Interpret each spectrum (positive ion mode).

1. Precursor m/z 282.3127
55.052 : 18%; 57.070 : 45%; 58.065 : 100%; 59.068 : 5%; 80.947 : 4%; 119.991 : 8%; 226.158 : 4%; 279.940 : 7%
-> Ion formula C19H40N+; adduct and structure open. Retention 6.1 min.
Assigned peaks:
- 58.065 C3H8N+
- 57.070 C4H9+
- 55.052 C4H7+

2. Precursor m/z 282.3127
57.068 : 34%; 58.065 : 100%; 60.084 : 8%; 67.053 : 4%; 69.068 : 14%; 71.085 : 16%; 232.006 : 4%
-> Ion formula C19H40N+; adduct and structure open. Retention 6.3 min.
Assigned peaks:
- 71.085 C5H11+
- 58.065 C3H8N+
- 57.068 C4H9+

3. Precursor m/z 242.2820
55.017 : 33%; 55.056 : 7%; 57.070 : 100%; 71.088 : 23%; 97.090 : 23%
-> Ion formula C16H36N+; adduct and structure open. Retention 6.4 min.
Assigned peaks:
- 57.070 C4H9+

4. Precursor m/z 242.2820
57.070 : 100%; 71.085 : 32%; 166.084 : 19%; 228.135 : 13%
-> Ion formula C16H36N+; adduct and structure open. Likely class: Organonitrogen compounds. Retention 6.4 min.
Assigned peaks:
- 71.085 C5H11+
- 57.070 C4H9+

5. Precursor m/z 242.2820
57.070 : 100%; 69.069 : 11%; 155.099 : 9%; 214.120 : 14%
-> Ion formula C16H36N+; adduct and structure open. Retention 6.5 min.
Assigned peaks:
- 69.069 C5H9+
- 57.070 C4H9+

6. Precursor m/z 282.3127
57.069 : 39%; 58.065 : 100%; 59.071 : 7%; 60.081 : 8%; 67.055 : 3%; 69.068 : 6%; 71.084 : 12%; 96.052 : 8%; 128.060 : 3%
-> Ion formula C19H40N+; adduct and structure open. Retention 6.5 min.
Assigned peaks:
- 71.084 C5H11+
- 69.068 C5H9+
- 60.081 C3H10N+
- 58.065 C3H8N+
- 57.069 C4H9+

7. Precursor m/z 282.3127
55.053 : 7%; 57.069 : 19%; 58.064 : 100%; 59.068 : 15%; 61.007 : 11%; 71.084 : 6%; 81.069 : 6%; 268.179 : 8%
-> Ion formula C19H40N+; adduct and structure open. Likely class: Organonitrogen compounds. Retention 6.6 min.
Assigned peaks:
- 81.069 C6H9+
- 71.084 C5H11+
- 58.064 C3H8N+
- 57.069 C4H9+
- 55.053 C4H7+

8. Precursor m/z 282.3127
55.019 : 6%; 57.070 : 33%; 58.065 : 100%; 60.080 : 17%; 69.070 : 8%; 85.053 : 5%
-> Ion formula C19H40N+; adduct and structure open. Retention 6.6 min.
Assigned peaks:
- 69.070 C5H9+
- 60.080 C3H10N+
- 58.065 C3H8N+
- 57.070 C4H9+

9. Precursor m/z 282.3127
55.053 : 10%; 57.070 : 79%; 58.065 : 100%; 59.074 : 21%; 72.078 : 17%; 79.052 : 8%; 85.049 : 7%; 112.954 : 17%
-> Ion formula C19H40N+; adduct and structure open. Retention 6.8 min.
Assigned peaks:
- 58.065 C3H8N+
- 57.070 C4H9+
- 55.053 C4H7+

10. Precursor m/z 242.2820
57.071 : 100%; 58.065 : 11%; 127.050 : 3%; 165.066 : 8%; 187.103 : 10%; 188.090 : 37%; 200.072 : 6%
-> Ion formula C16H36N+; adduct and structure open. Retention 6.8 min.
Assigned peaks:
- 58.065 C3H8N+
- 57.071 C4H9+

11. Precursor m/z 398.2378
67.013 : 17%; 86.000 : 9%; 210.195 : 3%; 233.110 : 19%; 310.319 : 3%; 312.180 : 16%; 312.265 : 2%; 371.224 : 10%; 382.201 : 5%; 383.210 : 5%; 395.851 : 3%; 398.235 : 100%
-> Not annotated. Retention 6.8 min.

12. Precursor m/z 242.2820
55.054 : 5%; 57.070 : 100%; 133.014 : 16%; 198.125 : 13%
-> Ion formula C16H36N+; adduct and structure open. Retention 6.8 min.
Assigned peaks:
- 57.070 C4H9+
- 55.054 C4H7+

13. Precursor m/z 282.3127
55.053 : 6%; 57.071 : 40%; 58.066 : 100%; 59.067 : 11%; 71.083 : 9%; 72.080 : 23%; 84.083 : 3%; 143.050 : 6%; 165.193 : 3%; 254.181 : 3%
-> Ion formula C19H40N+; adduct and structure open. Retention 6.9 min.
Assigned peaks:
- 72.080 C4H10N+
- 58.066 C3H8N+
- 57.071 C4H9+
- 55.053 C4H7+

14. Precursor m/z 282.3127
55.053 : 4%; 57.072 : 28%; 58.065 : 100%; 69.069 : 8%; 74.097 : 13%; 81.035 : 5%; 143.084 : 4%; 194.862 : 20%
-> Ion formula C19H40N+; adduct and structure open. Retention 6.9 min.
Assigned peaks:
- 74.097 C4H12N+
- 69.069 C5H9+
- 58.065 C3H8N+

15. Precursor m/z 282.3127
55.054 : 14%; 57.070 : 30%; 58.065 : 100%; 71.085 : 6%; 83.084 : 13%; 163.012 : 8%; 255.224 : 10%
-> Ion formula C19H40N+; adduct and structure open. Retention 7.0 min.
Assigned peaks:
- 83.084 C6H11+
- 71.085 C5H11+
- 58.065 C3H8N+
- 57.070 C4H9+
- 55.054 C4H7+

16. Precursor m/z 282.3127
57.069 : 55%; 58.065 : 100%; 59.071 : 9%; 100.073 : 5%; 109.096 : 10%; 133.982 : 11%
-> Ion formula C19H40N+; adduct and structure open. Retention 7.1 min.
Assigned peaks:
- 58.065 C3H8N+
- 57.069 C4H9+

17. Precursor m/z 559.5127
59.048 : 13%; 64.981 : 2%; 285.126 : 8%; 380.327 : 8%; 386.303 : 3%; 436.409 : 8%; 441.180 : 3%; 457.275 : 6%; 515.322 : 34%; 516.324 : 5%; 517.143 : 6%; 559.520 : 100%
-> Unknown. Retention 7.1 min.

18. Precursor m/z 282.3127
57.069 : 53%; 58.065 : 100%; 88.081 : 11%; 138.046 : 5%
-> Ion formula C19H40N+; adduct and structure open. Retention 7.2 min.
Assigned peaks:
- 58.065 C3H8N+
- 57.069 C4H9+

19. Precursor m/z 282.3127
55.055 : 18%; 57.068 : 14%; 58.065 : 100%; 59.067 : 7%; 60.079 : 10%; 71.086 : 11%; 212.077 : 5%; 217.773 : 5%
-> Ion formula C19H40N+; adduct and structure open. Likely class: Organonitrogen compounds. Retention 7.2 min.
Assigned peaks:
- 71.086 C5H11+
- 60.079 C3H10N+
- 58.065 C3H8N+
- 57.068 C4H9+
- 55.055 C4H7+

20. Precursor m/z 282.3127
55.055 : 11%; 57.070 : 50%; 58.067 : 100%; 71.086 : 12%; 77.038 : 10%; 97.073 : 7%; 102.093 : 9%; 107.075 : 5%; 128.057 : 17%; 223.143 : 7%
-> Ion formula C19H40N+; adduct and structure open. Retention 7.2 min.
Assigned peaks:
- 71.086 C5H11+
- 58.067 C3H8N+
- 57.070 C4H9+
- 55.055 C4H7+

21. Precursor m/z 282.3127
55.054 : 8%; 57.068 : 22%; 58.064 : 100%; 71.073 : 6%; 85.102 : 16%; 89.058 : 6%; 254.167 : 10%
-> Ion formula C19H40N+; adduct and structure open. Likely class: Organonitrogen compounds. Retention 7.4 min.
Structure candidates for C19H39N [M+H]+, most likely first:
- N-hexadecylcyclopropanamine, CCCCCCCCCCCCCCCCNC1CC1 (0.06)
- N-prop-1-en-2-ylhexadecan-1-amine, C=C(C)NCCCCCCCCCCCCCCCC (0.06)
- none of these (0.88)
Assigned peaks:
- 85.102 C6H13+
- 58.064 C3H8N+
- 57.068 C4H9+
- 55.054 C4H7+

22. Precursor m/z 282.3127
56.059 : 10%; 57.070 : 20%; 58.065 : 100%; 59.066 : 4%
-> Ion formula C19H40N+; adduct and structure open. Retention 7.5 min.
Assigned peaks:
- 58.065 C3H8N+
- 57.070 C4H9+

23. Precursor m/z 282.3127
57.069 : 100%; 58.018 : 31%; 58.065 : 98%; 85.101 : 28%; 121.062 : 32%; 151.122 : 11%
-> Ion formula C19H40N+; adduct and structure open. Retention 7.6 min.
Structure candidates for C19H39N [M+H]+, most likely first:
- N-hexadecylcyclopropanamine, CCCCCCCCCCCCCCCCNC1CC1 (0.06)
- N-prop-1-en-2-ylhexadecan-1-amine, C=C(C)NCCCCCCCCCCCCCCCC (0.06)
- none of these (0.88)
Assigned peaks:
- 85.101 C6H13+
- 58.065 C3H8N+
- 57.069 C4H9+

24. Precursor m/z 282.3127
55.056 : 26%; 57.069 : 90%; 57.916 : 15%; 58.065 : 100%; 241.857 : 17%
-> Ion formula C19H40N+; adduct and structure open. Retention 7.6 min.
Assigned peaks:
- 58.065 C3H8N+
- 57.069 C4H9+
- 55.056 C4H7+

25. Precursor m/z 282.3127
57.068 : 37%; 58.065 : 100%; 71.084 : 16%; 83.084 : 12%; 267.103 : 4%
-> Ion formula C19H40N+; adduct and structure open. Likely class: Organonitrogen compounds. Retention 7.6 min.
Assigned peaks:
- 83.084 C6H11+
- 71.084 C5H11+
- 58.065 C3H8N+
- 57.068 C4H9+

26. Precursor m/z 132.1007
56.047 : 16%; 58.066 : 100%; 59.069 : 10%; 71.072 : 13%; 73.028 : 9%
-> Ion formula C6H14NO2+; adduct and structure open. Retention 7.7 min.
Structure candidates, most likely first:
- Beta-alanine betaine, C[N+](C)(C)CCC(=O)[O-] as [M]+ (0.26)
- Alanine betaine, CC(C(=O)[O-])[N+](C)(C)C as [M+H]+ (0.06)
- (3-hydroxy-2-oxopropyl)-trimethylazanium, C[N+](C)(C)CC(=O)CO as [M]+ (0.06)
- (2-methoxy-2-oxoethyl)-trimethylazanium, COC(=O)C[N+](C)(C)C as [M]+ (0.04)
- none of these (0.58)
Assigned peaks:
- 73.028 C3H5O2+
- 58.066 C3H8N+

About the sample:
Listed for the study as a whole: Scopulariopsis sp, Beauveria sp.
Instrument: 6545 Quadrupole Time-of-Flight
Study design: Extracts of many fungi co-isolated from a mullet fish gut were compared by GNPS molecular networking to find producers of scopularide lipodepsipeptides. The runs are extracts of different fungal isolates, with no replicated comparison groups.
Material: fungal culture extract
Strain: CMB-F318
Extract: ethyl acetate
Title: FISH LIBRARY Lipodepsipeptides
